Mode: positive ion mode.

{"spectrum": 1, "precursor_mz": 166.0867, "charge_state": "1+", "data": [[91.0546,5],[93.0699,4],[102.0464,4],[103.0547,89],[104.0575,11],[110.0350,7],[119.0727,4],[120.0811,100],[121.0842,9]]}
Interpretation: Level 2: Phenylalanine | C9H11NO2 | [M+H]+ | NC(Cc1ccccc1)C(=O)O. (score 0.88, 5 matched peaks). RT = 33 s.
Peak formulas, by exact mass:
  91.0546 = C7H7+ benzyl/tropylium
  93.0699 = C7H9+ (*Cc1ccccc1)
  103.0547 = C8H7+ loss of CH5NO2
  120.0811 = C8H10N+ phenylalanine immonium

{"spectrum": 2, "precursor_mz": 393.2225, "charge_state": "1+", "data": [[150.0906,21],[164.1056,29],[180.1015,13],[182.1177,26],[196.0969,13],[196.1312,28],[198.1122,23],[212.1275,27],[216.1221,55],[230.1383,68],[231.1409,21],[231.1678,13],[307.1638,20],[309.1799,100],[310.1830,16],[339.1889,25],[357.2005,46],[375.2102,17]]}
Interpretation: Likely formula C17H32N2O8 ([M+H]+, ion C17H33N2O8+). Likely class: Carboxylic acids and derivatives. RT = 55 s.
Peak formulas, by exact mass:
  150.0906 = C9H12NO+
  164.1056 = C10H14NO+
  180.1015 = C10H14NO2+
  182.1177 = C10H16NO2+
  196.0969 = C10H14NO3+
  196.1312 = C11H18NO2+
  198.1122 = C10H16NO3+
  212.1275 = C11H18NO3+
  216.1221 = C10H18NO4+
  230.1383 = C11H20NO4+
  307.1638 = C16H23N2O4+ loss of CH10O4
  309.1799 = C16H25N2O4+ loss of CH8O4
  339.1889 = C17H27N2O5+ loss of 3 H2O
  357.2005 = C17H29N2O6+ loss of 2 H2O
  375.2102 = C17H31N2O7+ loss of H2O

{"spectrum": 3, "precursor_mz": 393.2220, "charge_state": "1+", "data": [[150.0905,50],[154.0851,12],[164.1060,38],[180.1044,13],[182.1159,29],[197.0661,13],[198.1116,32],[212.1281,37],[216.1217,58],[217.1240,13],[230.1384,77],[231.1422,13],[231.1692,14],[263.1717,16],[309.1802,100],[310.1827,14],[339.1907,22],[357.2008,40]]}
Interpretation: Likely formula C17H32N2O8 ([M+H]+, ion C17H33N2O8+). Likely class: Carboxylic acids and derivatives. RT = 56 s.
Peak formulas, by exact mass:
  150.0905 = C9H12NO+
  154.0851 = C8H12NO2+
  164.1060 = C10H14NO+
  182.1159 = C10H16NO2+
  198.1116 = C10H16NO3+
  212.1281 = C11H18NO3+
  216.1217 = C10H18NO4+
  230.1384 = C11H20NO4+
  231.1692 = C11H23N2O3+
  309.1802 = C16H25N2O4+ loss of CH8O4
  339.1907 = C17H27N2O5+ loss of 3 H2O
  357.2008 = C17H29N2O6+ loss of 2 H2O

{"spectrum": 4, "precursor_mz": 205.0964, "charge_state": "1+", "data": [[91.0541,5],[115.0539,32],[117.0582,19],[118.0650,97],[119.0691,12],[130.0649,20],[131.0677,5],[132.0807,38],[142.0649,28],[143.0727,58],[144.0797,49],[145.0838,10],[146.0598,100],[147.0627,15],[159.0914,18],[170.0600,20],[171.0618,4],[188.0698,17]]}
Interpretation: Level 2: Tryptophan | C11H12N2O2 | [M+H]+ | NC(Cc1c[nH]c2ccccc12)C(=O)O Isomers are not excluded. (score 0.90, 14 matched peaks). RT = 57 s.
Peak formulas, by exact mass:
  91.0541 = C7H7+
  115.0539 = C9H7+ loss of C2H6N2O2
  118.0650 = C8H8N+ (*c1c[nH]c2ccccc12)
  130.0649 = C9H8N+ indolylmethyl (quinolinium)
  132.0807 = C9H10N+ (*Cc1c[nH]c2ccccc12)
  142.0649 = C10H8N+ loss of CH5NO2
  143.0727 = C10H9N+•
  144.0797 = C10H10N+ loss of CH3NO2
  146.0598 = C9H8NO+ loss of C2H5NO
  159.0914 = C10H11N2+ tryptophan immonium
  170.0600 = C11H8NO+ loss of H2O + NH3
  188.0698 = C11H10NO2+ loss of NH3

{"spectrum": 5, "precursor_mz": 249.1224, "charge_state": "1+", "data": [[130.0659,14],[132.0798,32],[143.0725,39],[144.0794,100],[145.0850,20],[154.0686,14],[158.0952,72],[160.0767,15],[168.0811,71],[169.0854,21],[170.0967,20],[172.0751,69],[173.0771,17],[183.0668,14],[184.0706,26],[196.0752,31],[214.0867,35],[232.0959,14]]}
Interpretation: Likely formula C13H16N2O3 ([M+H]+, ion C13H17N2O3+). RT = 76 s.
Chance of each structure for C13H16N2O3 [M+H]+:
  26% 2-amino-3-[2-(2-hydroxyethyl)-1H-indol-3-yl]propanoic acid, NC(Cc1c(CCO)[nH]c2ccccc12)C(=O)O
  6% NC(CC12COCC1Nc1ccccc12)C(=O)O
  4% NC(CC12CCOC1Nc1ccccc12)C(=O)O
  4% NC(CC12OCCC1Nc1ccccc12)C(=O)O
  60% not listed
Peak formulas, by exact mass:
  132.0798 = C9H10N+
  143.0725 = C10H9N+•
  144.0794 = C10H10N+
  158.0952 = C11H12N+ loss of C2H5NO3
  168.0811 = C12H10N+ loss of CH7NO3
  170.0967 = C12H12N+ loss of CH5NO3
  172.0751 = C11H10NO+ loss of C2H7NO2
  183.0668 = C12H9NO+•
  196.0752 = C13H10NO+ loss of 2 H2O + NH3
  214.0867 = C13H12NO2+ loss of H2O + NH3
  232.0959 = C13H14NO3+ loss of NH3

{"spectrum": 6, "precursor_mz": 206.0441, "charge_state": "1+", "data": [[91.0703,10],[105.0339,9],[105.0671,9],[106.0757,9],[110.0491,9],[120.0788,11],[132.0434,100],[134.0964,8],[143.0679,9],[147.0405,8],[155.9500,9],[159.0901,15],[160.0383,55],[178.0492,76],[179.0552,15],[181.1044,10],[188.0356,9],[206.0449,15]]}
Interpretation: Ion formula C10H8NO4+; adduct and structure open. RT = 86 s.
Chance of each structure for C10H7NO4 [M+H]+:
  20% xanthurenic acid, O=C(O)c1cc(O)c2cccc(O)c2n1
  8% 6-hydroxykynurenic acid, O=C(O)c1cc(=O)c2cc(O)ccc2[nH]1
  72% not listed
Peak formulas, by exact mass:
  105.0339 = C7H5O+
  132.0434 = C8H6NO+ loss of C2H2O3
  160.0383 = C9H6NO2+ loss of CH2O2
  178.0492 = C9H8NO3+ loss of CO
  206.0449 = precursor

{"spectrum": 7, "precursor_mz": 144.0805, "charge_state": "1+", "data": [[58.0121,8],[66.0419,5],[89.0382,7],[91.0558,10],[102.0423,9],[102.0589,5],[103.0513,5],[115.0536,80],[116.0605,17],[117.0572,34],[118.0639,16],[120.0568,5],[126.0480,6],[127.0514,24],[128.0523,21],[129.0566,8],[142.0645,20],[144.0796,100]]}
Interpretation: Ion formula C10H10N+; adduct and structure open. RT = 88 s.
Peak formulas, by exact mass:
  89.0382 = C7H5+ loss of C3H5N
  115.0536 = C9H7+ loss of CH3N
  116.0605 = C9H8+•
  117.0572 = C8H7N+•
  118.0639 = C8H8N+ loss of C2H2
  144.0796 = precursor

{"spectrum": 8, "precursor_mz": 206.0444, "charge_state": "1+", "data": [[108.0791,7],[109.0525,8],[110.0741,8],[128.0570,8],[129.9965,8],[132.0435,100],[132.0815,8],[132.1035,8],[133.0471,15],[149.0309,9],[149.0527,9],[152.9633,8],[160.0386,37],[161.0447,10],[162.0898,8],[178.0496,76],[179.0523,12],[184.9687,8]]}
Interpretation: Likely formula C10H7NO4 ([M+H]+, ion C10H8NO4+). RT = 90 s.
Chance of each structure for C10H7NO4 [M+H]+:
  38% xanthurenic acid, O=C(O)c1cc(O)c2cccc(O)c2n1
  7% 6-hydroxykynurenic acid, O=C(O)c1cc(=O)c2cc(O)ccc2[nH]1
  55% not listed
Peak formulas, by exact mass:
  132.0435 = C8H6NO+ loss of C2H2O3
  160.0386 = C9H6NO2+ loss of CH2O2
  178.0496 = C9H8NO3+ loss of CO

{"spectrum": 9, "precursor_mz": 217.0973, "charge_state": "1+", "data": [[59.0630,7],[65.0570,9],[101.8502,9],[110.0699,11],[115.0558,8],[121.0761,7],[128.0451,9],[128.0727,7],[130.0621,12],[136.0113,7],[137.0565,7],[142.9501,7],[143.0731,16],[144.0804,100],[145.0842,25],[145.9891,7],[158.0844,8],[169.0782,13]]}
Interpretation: Likely formula C12H12N2O2 ([M+H]+, ion C12H13N2O2+). Likely class: Indoles and derivatives. RT = 119 s.
Peak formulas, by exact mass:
  121.0761 = C7H9N2+ loss of C5H4O2
  143.0731 = C10H9N+•
  144.0804 = C10H10N+ loss of C2H3NO2

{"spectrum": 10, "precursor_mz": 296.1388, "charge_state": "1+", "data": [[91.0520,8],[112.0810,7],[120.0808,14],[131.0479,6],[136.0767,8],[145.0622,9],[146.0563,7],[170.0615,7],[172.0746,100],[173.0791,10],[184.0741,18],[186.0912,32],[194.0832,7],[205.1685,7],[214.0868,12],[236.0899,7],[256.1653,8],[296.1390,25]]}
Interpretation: Likely formula C17H17N3O2 ([M+H]+, ion C17H18N3O2+). RT = 155 s.
Chance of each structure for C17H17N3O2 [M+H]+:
  15% Cc1nccn1CC1CCc2[nH]c3cc(O)ccc3c2C1=O
  11% Cc1nccn1CC1CCc2[nH]c3c(O)cccc3c2C1=O (in silico)
  7% Cc1nccn1CC1CCc2[nH]c3ccc(O)cc3c2C1=O
  67% not listed
Peak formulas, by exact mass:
  120.0808 = C8H10N+
  131.0479 = C9H7O+
  172.0746 = C11H10NO+
  184.0741 = C12H10NO+
  186.0912 = C12H12NO+
  214.0868 = C13H12NO2+ loss of C4H6N2
  296.1390 = precursor

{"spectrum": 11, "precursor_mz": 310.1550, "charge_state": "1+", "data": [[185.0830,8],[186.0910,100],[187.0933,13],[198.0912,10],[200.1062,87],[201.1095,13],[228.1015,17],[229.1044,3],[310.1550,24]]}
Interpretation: Likely formula C18H19N3O2 ([M+H]+, ion C18H20N3O2+). Likely class: Indoles and derivatives. RT = 183 s.
Chance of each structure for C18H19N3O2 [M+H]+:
  27% Cc1nccn1CC1CCc2c(c3cccc(O)c3n2C)C1=O
  13% Cc1nccn1CC1CCc2c(c3ccc(O)cc3n2C)C1=O
  10% Cc1nccn1CC1CCc2c(c3cc(O)ccc3n2C)C1=O
  50% not listed
Peak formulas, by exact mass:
  186.0910 = C12H12NO+
  198.0912 = C13H12NO+
  200.1062 = C13H14NO+
  228.1015 = C14H14NO2+ loss of C4H6N2
  310.1550 = precursor

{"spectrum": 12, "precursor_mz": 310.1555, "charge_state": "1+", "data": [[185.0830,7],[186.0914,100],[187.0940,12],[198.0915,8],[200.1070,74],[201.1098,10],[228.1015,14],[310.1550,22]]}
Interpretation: Likely formula C18H19N3O2 ([M+H]+, ion C18H20N3O2+). RT = 186 s.
Chance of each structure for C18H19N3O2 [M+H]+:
  27% Cc1nccn1CC1CCc2c(c3cccc(O)c3n2C)C1=O
  13% Cc1nccn1CC1CCc2c(c3ccc(O)cc3n2C)C1=O
  10% Cc1nccn1CC1CCc2c(c3cc(O)ccc3n2C)C1=O
  50% not listed
Peak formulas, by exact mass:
  186.0914 = C12H12NO+
  198.0915 = C13H12NO+
  200.1070 = C13H14NO+
  228.1015 = C14H14NO2+ loss of C4H6N2
  310.1550 = precursor

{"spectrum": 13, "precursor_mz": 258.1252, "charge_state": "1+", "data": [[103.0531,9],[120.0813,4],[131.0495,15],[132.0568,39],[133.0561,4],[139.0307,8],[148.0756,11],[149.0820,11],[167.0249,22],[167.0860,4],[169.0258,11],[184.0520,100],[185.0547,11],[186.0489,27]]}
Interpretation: Likely formula C13H20ClNO2 ([M+H]+, ion C13H21ClNO2+). RT = 189 s.
Chance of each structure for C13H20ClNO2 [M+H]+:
  18% CC(NC(C)(C)C)C(O)c1ccc(O)c(Cl)c1
  82% not listed
Peak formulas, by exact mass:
  103.0531 = C8H7+
  131.0495 = C9H7O+
  132.0568 = C6H11ClN+
  139.0307 = C8H8Cl+
  149.0820 = C9H11NO+•
  184.0520 = C9H11ClNO+ loss of C4H10O

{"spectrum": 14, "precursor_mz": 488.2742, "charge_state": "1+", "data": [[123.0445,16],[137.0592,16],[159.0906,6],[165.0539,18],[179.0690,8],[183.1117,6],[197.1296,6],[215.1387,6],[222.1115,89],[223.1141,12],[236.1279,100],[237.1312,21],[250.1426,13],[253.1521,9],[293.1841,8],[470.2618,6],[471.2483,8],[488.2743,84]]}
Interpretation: Ion formula C26H38N3O6+; adduct and structure open. Likely class: Phenols. RT = 211 s.
Peak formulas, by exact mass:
  123.0445 = C7H7O2+
  137.0592 = C8H9O2+
  159.0906 = C10H11N2+
  165.0539 = C9H9O3+
  179.0690 = C10H11O3+
  183.1117 = C9H15N2O2+
  215.1387 = C10H19N2O3+
  222.1115 = C12H16NO3+
  236.1279 = C13H18NO3+
  250.1426 = C14H20NO3+
  253.1521 = C13H21N2O3+
  293.1841 = C16H25N2O3+
  470.2618 = C26H36N3O5+ loss of H2O
  471.2483 = C26H35N2O6+ loss of NH3
  488.2743 = precursor

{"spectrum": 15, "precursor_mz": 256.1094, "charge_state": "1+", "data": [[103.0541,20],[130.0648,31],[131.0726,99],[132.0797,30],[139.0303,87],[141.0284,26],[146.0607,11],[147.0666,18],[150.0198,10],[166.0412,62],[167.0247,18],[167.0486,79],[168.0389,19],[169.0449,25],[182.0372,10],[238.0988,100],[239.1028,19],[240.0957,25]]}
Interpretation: Level 3: C13H18ClNO2 | [M+H]+ | Radafaxine or isomer | CC1NC(C)(C)COC1(O)c1cccc(Cl)c1. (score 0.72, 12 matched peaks). RT = 213 s.
Peak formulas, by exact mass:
  103.0541 = C8H7+
  130.0648 = C9H8N+
  131.0726 = C9H9N+•
  132.0797 = C9H10N+
  139.0303 = C8H8Cl+
  147.0666 = C9H9NO+•
  166.0412 = C9H9ClN+ loss of C4H10O2
  167.0247 = C9H8ClO+ loss of C4H11NO
  167.0486 = C9H10ClN+•
  238.0988 = C13H17ClNO+ loss of H2O

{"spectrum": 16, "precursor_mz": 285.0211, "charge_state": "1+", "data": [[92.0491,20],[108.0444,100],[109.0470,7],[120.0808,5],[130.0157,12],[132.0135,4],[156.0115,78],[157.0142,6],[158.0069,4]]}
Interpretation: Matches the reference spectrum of Sulfachloropyridazine. Formula C10H9ClN4O2S, ion [M+H]+, structure Nc1ccc(S(=O)(=O)Nc2ccc(Cl)nn2)cc1. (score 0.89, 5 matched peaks). RT = 213 s.
Peak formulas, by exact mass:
  92.0491 = C6H6N+ (*c1ccc(N)cc1)
  108.0444 = C6H6NO+
  130.0157 = C4H5ClN3+ (*Nc1ccc(Cl)nn1)
  156.0115 = C6H6NO2S+ (*S(=O)(=O)c1ccc(N)cc1)

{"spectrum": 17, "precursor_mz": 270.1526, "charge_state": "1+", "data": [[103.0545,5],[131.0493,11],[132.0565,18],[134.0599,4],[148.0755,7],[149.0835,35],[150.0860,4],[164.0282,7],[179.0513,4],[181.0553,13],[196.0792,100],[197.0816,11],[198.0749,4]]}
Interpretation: Likely formula C14H23NO2S ([M+H]+, ion C14H24NO2S+). RT = 227 s.
Peak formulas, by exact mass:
  103.0545 = C8H7+
  131.0493 = C9H7O+
  132.0565 = C9H8O+•
  148.0755 = C9H10NO+
  149.0835 = C9H11NO+•
  181.0553 = C9H11NOS+•
  196.0792 = C10H14NOS+ loss of C4H10O

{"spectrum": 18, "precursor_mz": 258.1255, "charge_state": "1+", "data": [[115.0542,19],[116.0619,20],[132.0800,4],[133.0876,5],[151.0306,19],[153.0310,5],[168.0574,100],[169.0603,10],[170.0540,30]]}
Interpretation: Likely formula C13H20ClNO2 ([M+H]+, ion C13H21ClNO2+). RT = 229 s.
Chance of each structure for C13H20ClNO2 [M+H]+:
  39% CC(NC(C)(C)CO)C(O)c1cccc(Cl)c1
  61% not listed
Peak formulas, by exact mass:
  115.0542 = C9H7+
  116.0619 = C9H8+•
  132.0800 = C9H10N+
  168.0574 = C9H11ClN+ loss of C4H10O2

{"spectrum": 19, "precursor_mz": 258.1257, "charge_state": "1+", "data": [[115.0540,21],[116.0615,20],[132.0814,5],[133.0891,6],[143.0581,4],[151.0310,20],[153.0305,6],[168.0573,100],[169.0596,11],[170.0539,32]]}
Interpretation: Likely formula C13H20ClNO2 ([M+H]+, ion C13H21ClNO2+). RT = 231 s.
Chance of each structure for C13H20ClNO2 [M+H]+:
  39% CC(NC(C)(C)CO)C(O)c1cccc(Cl)c1
  61% not listed
Peak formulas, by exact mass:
  115.0540 = C9H7+
  116.0615 = C9H8+•
  168.0573 = C9H11ClN+ loss of C4H10O2

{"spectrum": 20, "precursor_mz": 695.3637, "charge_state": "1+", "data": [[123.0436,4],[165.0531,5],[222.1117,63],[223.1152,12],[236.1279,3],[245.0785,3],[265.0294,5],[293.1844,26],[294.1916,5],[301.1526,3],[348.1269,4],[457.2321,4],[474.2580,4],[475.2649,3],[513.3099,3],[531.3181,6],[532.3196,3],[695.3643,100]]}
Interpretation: Likely formula C37H50N4O9 ([M+H]+, ion C37H51N4O9+). RT = 237 s.
Chance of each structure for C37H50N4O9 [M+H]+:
  19% NCCCN(CCCCN(CCCNC(=O)CCc1ccc(O)c(O)c1)C(=O)CCc1ccc(O)c(O)c1)C(=O)CCc1ccc(O)c(O)c1
  19% O=C(CCc1ccc(O)c(O)c1)NCCCNCCCCN(CCCNC(=O)CCc1ccc(O)c(O)c1)C(=O)CCc1ccc(O)c(O)c1 (in silico)
  62% not listed
Peak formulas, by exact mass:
  123.0436 = C7H7O2+
  165.0531 = C9H9O3+
  222.1117 = C12H16NO3+
  236.1279 = C13H18NO3+
  265.0294 = C7H9N2O9+
  293.1844 = C16H25N2O3+
  294.1916 = C13H28NO6+
  301.1526 = C17H21N2O3+
  348.1269 = C14H22NO9+
  457.2321 = C25H33N2O6+
  474.2580 = C25H36N3O6+
  513.3099 = C33H41N2O3+
  695.3643 = precursor

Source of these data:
Organisms in the study include: Homo sapiens, Rattus norvegicus
Instrument: maXis
Preparation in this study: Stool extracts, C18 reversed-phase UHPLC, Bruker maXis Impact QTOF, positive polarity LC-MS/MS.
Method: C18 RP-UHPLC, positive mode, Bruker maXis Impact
Material: stool
Study: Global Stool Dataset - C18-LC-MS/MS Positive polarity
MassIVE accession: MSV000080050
